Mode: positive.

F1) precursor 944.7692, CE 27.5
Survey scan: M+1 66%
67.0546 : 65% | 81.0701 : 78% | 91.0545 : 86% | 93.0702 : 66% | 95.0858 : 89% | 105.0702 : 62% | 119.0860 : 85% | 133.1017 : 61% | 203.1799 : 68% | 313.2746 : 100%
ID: triacylglycerol; TG 58:10; C61H98O6; [M+NH4]+. Retention 19.8 min.
Peak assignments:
  67.0546 = C5H7+
  81.0701 = C6H9+
  91.0545 = C7H7+
  93.0702 = C7H9+
  95.0858 = C7H11+
  105.0702 = C8H9+
  119.0860 = C9H11+
  133.1017 = C10H13+
  203.1799 = C15H23+
  313.2746 = C19H37O3+

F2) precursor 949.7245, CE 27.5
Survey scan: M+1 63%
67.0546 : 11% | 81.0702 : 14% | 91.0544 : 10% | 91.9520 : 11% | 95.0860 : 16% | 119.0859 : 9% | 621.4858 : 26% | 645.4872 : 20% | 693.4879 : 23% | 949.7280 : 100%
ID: Tentative composition C61H98NaO6+. Retention 19.8 min.
Peak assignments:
  67.0546 = C5H7+
  81.0702 = C6H9+
  91.0544 = C7H7+
  95.0860 = C7H11+
  119.0859 = C9H11+
  693.4879 = C45H66NaO4+
  949.7280 = C61H98NaO6+ (precursor)

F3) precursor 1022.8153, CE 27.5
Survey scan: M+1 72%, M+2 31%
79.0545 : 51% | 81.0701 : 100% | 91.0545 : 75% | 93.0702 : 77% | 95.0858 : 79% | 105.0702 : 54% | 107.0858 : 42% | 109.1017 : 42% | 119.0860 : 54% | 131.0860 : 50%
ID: Tentative composition C67H108NO6+. Retention 19.8 min.
Peak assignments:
  79.0545 = C6H7+
  81.0701 = C6H9+
  91.0545 = C7H7+
  93.0702 = C7H9+
  95.0858 = C7H11+
  105.0702 = C8H9+
  107.0858 = C8H11+
  109.1017 = C8H13+
  119.0860 = C9H11+
  131.0860 = C10H11+

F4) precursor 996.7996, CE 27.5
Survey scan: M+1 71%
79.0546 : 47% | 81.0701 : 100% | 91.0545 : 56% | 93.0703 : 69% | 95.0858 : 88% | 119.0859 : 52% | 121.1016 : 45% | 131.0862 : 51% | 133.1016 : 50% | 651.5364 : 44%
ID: triacylglycerol; TG 62:12; C65H102O6; [M+NH4]+. Retention 19.9 min.
Peak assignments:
  79.0546 = C6H7+
  81.0701 = C6H9+
  91.0545 = C7H7+
  93.0703 = C7H9+
  95.0858 = C7H11+
  119.0859 = C9H11+
  121.1016 = C9H13+
  131.0862 = C10H11+
  133.1016 = C10H13+
  651.5364 = C43H71O4+

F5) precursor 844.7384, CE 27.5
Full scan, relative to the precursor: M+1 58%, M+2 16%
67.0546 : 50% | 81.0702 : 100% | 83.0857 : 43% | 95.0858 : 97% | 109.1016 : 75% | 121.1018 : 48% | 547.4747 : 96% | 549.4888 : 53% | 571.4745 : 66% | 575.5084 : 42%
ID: Lipid: TG 50:4 (C53H94O6, [M+NH4]+). Retention 19.9 min.
Peak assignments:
  67.0546 = C5H7+
  81.0702 = C6H9+
  83.0857 = C6H11+
  95.0858 = C7H11+
  109.1016 = C8H13+
  121.1018 = C9H13+
  547.4747 = C35H63O4+
  549.4888 = C35H65O4+
  571.4745 = C37H63O4+
  575.5084 = C37H67O4+

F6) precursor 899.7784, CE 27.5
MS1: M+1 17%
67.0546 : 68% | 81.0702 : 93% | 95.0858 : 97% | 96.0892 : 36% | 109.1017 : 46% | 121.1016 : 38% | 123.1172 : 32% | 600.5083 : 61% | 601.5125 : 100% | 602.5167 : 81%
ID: Ion formula C56H103N2O6+; adduct and structure open. Another ion of the same compound would help confirm this. Confidence 0.97. Retention 20.0 min.
Peak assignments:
  67.0546 = C5H7+
  81.0702 = C6H9+
  95.0858 = C7H11+
  109.1017 = C8H13+
  121.1016 = C9H13+
  123.1172 = C9H15+
  601.5125 = C38H67NO4+•
  602.5167 = C38H68NO4+

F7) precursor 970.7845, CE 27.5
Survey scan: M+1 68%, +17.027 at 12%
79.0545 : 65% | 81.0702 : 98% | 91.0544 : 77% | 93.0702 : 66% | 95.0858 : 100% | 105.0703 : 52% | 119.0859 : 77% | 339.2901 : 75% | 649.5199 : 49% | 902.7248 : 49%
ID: Ion formula C63H104NO6+; adduct and structure open. Class: Glycerolipids. Confidence 1.00. Retention 20.0 min.
Peak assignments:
  79.0545 = C6H7+
  81.0702 = C6H9+
  91.0544 = C7H7+
  93.0702 = C7H9+
  95.0858 = C7H11+
  105.0703 = C8H9+
  119.0859 = C9H11+
  339.2901 = C21H39O3+
  649.5199 = C43H69O4+
  902.7248 = C58H96NO6+

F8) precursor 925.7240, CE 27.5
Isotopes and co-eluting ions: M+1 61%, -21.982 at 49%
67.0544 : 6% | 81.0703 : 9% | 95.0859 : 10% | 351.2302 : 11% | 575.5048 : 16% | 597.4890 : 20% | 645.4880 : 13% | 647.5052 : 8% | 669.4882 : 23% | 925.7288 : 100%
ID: Likely formula C59H98O6 ([M+Na]+, ion C59H98NaO6+). Class: Glycerolipids. Confidence 0.94. Retention 20.0 min.
Peak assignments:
  67.0544 = C5H7+
  81.0703 = C6H9+
  95.0859 = C7H11+
  351.2302 = C22H32NaO2+
  669.4882 = C43H66NaO4+
  925.7288 = C59H98NaO6+ (precursor)

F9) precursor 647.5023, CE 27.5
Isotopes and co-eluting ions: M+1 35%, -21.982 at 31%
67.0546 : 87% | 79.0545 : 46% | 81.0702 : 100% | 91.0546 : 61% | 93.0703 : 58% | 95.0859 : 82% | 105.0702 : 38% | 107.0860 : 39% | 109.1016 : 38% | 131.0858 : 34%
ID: Ion formula C41H68NaO4+; adduct and structure open. Another ion of the same compound would help confirm this. Confidence 0.97. Retention 20.0 min.
Peak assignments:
  67.0546 = C5H7+
  79.0545 = C6H7+
  81.0702 = C6H9+
  91.0546 = C7H7+
  93.0703 = C7H9+
  95.0859 = C7H11+
  105.0702 = C8H9+
  107.0860 = C8H11+
  109.1016 = C8H13+
  131.0858 = C10H11+

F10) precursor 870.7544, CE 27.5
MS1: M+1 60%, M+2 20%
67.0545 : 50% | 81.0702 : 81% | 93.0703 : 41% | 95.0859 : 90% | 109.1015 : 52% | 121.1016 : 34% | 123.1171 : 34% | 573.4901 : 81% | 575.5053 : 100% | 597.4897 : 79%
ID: Lipid: TG 52:5 (C55H96O6, [M+NH4]+). Retention 20.0 min.
Peak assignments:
  67.0545 = C5H7+
  81.0702 = C6H9+
  93.0703 = C7H9+
  95.0859 = C7H11+
  109.1015 = C8H13+
  121.1016 = C9H13+
  123.1171 = C9H15+
  573.4901 = C37H65O4+
  575.5053 = C37H67O4+
  597.4897 = C39H65O4+

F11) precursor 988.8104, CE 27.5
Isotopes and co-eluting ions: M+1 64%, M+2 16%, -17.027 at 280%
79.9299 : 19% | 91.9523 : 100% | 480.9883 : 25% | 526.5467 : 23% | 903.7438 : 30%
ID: Unknown. Retention 20.0 min.

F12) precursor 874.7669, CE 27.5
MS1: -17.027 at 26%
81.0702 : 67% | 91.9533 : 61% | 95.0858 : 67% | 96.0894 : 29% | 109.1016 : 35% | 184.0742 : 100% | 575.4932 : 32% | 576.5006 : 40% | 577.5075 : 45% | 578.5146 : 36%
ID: Lipid: PC O-43:0 (C51H104NO7P, [M+H]+). Retention 20.0 min.
Peak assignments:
  81.0702 = C6H9+
  95.0858 = C7H11+
  109.1016 = C8H13+
  184.0742 = C5H15NO4P+

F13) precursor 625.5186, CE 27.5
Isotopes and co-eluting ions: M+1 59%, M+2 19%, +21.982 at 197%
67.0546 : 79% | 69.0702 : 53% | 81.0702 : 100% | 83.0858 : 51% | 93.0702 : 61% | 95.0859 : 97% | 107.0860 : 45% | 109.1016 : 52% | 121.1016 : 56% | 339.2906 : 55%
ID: Ion formula C41H69O4+; adduct and structure open. Class: Glycerolipids. Confidence 0.99. Retention 20.1 min.
Peak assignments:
  67.0546 = C5H7+
  69.0702 = C5H9+
  81.0702 = C6H9+
  83.0858 = C6H11+
  93.0702 = C7H9+
  95.0859 = C7H11+
  107.0860 = C8H11+
  109.1016 = C8H13+
  121.1016 = C9H13+
  339.2906 = C21H39O3+

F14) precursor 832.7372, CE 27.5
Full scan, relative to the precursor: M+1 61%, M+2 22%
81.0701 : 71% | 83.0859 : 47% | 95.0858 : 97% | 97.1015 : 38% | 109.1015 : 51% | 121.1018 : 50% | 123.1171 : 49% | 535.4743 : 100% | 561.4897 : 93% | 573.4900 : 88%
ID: Level 3: TG 49:3 | C52H94O6 | [M+NH4]+. Retention 20.1 min.
Peak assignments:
  81.0701 = C6H9+
  83.0859 = C6H11+
  95.0858 = C7H11+
  97.1015 = C7H13+
  109.1015 = C8H13+
  121.1018 = C9H13+
  123.1171 = C9H15+
  535.4743 = C34H63O4+
  561.4897 = C36H65O4+
  573.4900 = C37H65O4+

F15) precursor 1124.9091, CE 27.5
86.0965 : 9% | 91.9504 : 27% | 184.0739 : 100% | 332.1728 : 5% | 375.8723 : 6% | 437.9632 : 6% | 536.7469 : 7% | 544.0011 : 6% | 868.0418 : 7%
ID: Unknown. Retention 20.1 min.

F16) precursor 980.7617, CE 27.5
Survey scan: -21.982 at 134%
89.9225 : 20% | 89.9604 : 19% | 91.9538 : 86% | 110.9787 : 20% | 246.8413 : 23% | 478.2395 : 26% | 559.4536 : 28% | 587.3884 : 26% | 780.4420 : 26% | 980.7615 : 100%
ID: No confident match or formula. Retention 20.1 min.

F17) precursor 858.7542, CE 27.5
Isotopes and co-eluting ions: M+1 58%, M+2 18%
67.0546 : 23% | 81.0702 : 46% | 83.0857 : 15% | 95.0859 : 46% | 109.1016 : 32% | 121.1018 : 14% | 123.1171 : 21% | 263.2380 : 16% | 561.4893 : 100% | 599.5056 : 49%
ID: Level 3: TG 51:4 | C54H96O6 | [M+NH4]+. Retention 20.1 min.
Peak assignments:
  67.0546 = C5H7+
  81.0702 = C6H9+
  83.0857 = C6H11+
  95.0859 = C7H11+
  109.1016 = C8H13+
  121.1018 = C9H13+
  123.1171 = C9H15+
  263.2380 = C18H31O+
  561.4893 = C36H65O4+
  599.5056 = C39H67O4+

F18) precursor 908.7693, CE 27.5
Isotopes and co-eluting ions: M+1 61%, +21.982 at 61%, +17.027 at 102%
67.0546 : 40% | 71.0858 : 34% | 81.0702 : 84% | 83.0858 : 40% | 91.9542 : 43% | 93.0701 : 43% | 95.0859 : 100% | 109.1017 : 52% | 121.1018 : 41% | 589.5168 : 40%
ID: Lipid: TG 55:7 (C58H98O6, [M+NH4]+). Retention 20.1 min.
Peak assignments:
  67.0546 = C5H7+
  71.0858 = C5H11+
  81.0702 = C6H9+
  83.0858 = C6H11+
  93.0701 = C7H9+
  95.0859 = C7H11+
  109.1017 = C8H13+
  121.1018 = C9H13+
  589.5168 = C38H69O4+

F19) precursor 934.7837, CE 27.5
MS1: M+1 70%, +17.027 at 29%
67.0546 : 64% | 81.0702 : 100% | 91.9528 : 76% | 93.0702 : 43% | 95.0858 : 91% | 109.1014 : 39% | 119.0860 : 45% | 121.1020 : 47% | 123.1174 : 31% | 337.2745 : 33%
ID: triacylglycerol; TG 57:8; C60H100O6; [M+NH4]+. Retention 20.1 min.
Peak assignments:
  67.0546 = C5H7+
  81.0702 = C6H9+
  93.0702 = C7H9+
  95.0858 = C7H11+
  109.1014 = C8H13+
  119.0860 = C9H11+
  121.1020 = C9H13+
  123.1174 = C9H15+
  337.2745 = C21H37O3+

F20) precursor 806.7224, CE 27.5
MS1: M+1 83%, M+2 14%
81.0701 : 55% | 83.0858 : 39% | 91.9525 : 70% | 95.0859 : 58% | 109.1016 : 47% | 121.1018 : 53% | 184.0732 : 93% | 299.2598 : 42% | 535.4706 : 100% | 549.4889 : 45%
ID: [M+NH4]+ of TG 47:2, C50H92O6 (rule-based lipid annotation). Retention 20.1 min.
Peak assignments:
  81.0701 = C6H9+
  83.0858 = C6H11+
  95.0859 = C7H11+
  109.1016 = C8H13+
  121.1018 = C9H13+
  299.2598 = C18H35O3+
  535.4706 = C34H63O4+
  549.4889 = C35H65O4+

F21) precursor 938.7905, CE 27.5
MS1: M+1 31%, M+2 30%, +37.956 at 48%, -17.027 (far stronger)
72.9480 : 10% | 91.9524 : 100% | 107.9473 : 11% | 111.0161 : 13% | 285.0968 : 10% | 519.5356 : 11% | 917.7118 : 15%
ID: No annotation. Retention 20.1 min.

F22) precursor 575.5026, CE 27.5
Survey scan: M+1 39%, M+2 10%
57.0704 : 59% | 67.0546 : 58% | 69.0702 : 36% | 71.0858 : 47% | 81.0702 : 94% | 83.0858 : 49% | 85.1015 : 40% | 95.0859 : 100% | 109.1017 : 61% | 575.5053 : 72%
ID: Ion formula C37H67O4+; adduct and structure open. Class: Glycerolipids. Confidence 1.00. Retention 20.2 min.
Peak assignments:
  57.0704 = C4H9+
  67.0546 = C5H7+
  69.0702 = C5H9+
  71.0858 = C5H11+
  81.0702 = C6H9+
  83.0858 = C6H11+
  85.1015 = C6H13+
  95.0859 = C7H11+
  109.1017 = C8H13+
  575.5053 = C37H67O4+ (precursor)

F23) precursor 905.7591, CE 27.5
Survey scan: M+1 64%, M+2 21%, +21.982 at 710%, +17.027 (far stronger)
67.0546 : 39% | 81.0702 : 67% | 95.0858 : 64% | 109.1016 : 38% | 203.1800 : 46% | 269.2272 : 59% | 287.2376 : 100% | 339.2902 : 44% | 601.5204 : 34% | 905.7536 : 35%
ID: Likely formula C59H100O6 ([M+H]+, ion C59H101O6+). Confidence 0.92. Retention 20.2 min.
Peak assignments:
  67.0546 = C5H7+
  81.0702 = C6H9+
  95.0858 = C7H11+
  109.1016 = C8H13+
  203.1800 = C15H23+
  269.2272 = C20H29+
  287.2376 = C20H31O+
  339.2902 = C21H39O3+
  601.5204 = C39H69O4+
  905.7536 = C59H101O6+ (precursor)

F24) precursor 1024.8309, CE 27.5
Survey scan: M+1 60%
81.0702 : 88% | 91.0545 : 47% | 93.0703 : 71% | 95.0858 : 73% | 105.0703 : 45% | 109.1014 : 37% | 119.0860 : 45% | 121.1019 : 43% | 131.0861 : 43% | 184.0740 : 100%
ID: The ion is best explained as C67H110NO6+. Retention 20.2 min.
Peak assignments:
  81.0702 = C6H9+
  91.0545 = C7H7+
  93.0703 = C7H9+
  95.0858 = C7H11+
  105.0703 = C8H9+
  109.1014 = C8H13+
  119.0860 = C9H11+
  121.1019 = C9H13+
  131.0861 = C10H11+
  184.0740 = C9H12O4+•

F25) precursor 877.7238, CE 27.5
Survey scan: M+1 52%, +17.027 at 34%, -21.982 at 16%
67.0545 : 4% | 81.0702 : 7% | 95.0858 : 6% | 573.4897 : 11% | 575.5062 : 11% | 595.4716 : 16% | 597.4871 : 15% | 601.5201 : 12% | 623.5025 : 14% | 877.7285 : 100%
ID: Likely formula C55H98O6 ([M+Na]+, ion C55H98NaO6+). Class: Glycerolipids. Confidence 0.95. Retention 20.3 min.
Peak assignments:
  67.0545 = C5H7+
  81.0702 = C6H9+
  95.0858 = C7H11+
  877.7285 = C55H98NaO6+ (precursor)

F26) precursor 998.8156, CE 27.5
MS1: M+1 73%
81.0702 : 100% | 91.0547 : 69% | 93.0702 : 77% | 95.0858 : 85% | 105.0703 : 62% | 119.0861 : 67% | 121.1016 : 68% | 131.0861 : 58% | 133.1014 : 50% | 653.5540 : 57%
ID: [M+NH4]+ of TG 62:11, C65H104O6 (rule-based lipid annotation). Retention 20.3 min.
Peak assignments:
  81.0702 = C6H9+
  91.0547 = C7H7+
  93.0702 = C7H9+
  95.0858 = C7H11+
  105.0703 = C8H9+
  119.0861 = C9H11+
  121.1016 = C9H13+
  131.0861 = C10H11+
  133.1014 = C10H13+
  653.5540 = C43H73O4+

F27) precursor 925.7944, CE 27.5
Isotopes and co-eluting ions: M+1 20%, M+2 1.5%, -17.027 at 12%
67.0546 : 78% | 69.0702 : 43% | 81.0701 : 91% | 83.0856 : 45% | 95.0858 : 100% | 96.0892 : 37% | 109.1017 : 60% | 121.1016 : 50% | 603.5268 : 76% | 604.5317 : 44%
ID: Ion formula C58H105N2O6+; adduct and structure open. Another ion of the same compound would help confirm this. Confidence 0.95. Retention 20.3 min.
Peak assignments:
  67.0546 = C5H7+
  69.0702 = C5H9+
  81.0701 = C6H9+
  83.0856 = C6H11+
  95.0858 = C7H11+
  109.1017 = C8H13+
  121.1016 = C9H13+
  603.5268 = C38H69NO4+•
  604.5317 = C38H70NO4+

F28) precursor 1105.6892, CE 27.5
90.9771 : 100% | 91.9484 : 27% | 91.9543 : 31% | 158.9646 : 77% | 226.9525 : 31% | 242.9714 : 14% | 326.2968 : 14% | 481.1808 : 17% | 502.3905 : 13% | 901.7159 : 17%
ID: Unassigned. Retention 20.3 min.

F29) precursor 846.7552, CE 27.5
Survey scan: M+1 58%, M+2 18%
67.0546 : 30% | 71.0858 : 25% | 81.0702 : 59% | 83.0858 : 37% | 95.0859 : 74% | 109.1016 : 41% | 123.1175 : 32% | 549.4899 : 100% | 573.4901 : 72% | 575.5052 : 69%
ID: [M+NH4]+ of TG 50:3, C53H96O6 (rule-based lipid annotation). Retention 20.3 min.
Peak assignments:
  67.0546 = C5H7+
  71.0858 = C5H11+
  81.0702 = C6H9+
  83.0858 = C6H11+
  95.0859 = C7H11+
  109.1016 = C8H13+
  123.1175 = C9H15+
  549.4899 = C35H65O4+
  573.4901 = C37H65O4+
  575.5052 = C37H67O4+

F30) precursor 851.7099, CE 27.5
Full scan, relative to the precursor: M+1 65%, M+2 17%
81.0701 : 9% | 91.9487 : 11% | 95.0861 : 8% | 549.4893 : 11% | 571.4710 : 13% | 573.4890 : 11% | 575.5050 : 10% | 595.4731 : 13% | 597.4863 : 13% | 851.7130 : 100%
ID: Likely formula C53H96O6 ([M+Na]+, ion C53H96NaO6+). Class: Glycerolipids. Confidence 0.90. Retention 20.3 min.
Peak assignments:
  81.0701 = C6H9+
  95.0861 = C7H11+
  595.4731 = C37H64NaO4+
  851.7130 = C53H96NaO6+ (precursor)

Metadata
Organism or sample type: Mus musculus
Instrument: Thermo Q Exactive Orbitrap
This injection: material: blood plasma; treatment: dimethyl fumarate; medium: control diet; chromatography: Reversed phase; Thermo Acclaim C30 (150 x 2.1mm,3um); diet: ctrl; sample source: Plasma
Study: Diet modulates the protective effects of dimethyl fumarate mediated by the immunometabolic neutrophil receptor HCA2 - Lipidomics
